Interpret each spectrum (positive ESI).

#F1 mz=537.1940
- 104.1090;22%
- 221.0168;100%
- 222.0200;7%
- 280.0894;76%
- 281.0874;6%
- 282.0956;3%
The ion is C16H40N2NaO12P2+. Retention time: 19 s.

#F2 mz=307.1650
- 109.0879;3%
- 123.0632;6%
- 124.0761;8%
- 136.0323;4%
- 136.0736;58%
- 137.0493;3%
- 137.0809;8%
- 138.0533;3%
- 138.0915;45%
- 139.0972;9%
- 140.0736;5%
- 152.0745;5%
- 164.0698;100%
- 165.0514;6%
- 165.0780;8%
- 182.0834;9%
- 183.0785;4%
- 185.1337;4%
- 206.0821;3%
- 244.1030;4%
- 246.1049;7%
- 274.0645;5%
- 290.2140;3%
The ion is C16H23N2O4+. Retention time: 198 s.
Peak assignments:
m/z 124.0761 C7H10NO+
m/z 137.0809 C5H13O4+
m/z 138.0915 C8H12NO+
m/z 164.0698 C9H10NO2+
m/z 185.1337 C14H17+

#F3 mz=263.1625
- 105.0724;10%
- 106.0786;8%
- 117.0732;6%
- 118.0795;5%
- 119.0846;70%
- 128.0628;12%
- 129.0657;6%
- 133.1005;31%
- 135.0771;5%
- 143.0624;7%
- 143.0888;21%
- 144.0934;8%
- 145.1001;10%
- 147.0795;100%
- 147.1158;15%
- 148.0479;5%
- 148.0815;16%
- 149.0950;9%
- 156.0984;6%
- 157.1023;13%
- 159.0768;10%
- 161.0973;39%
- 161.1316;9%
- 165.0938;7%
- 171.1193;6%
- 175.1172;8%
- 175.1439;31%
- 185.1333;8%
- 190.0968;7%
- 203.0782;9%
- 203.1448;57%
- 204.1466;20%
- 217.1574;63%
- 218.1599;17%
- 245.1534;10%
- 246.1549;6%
The ion is C16H23O3+. Retention time: 210 s.
Peak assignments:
m/z 119.0846 C9H11+
m/z 133.1005 C10H13+
m/z 145.1001 C11H13+
m/z 147.0795 C10H11O+
m/z 147.1158 C11H15+
m/z 149.0950 C10H13O+
m/z 157.1023 C12H13+
m/z 161.0973 C11H13O+
m/z 161.1316 C12H17+
m/z 185.1333 C14H17+
m/z 217.1574 C15H21O+
m/z 245.1534 C16H21O2+
Candidates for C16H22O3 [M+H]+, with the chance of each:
C=C1C(=O)CC2C3CCC(C(=O)OC)C12CC3(C)C: 0.15
something else: 0.85

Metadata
Source given for the study: animalia
Instrument: maXis
Preparation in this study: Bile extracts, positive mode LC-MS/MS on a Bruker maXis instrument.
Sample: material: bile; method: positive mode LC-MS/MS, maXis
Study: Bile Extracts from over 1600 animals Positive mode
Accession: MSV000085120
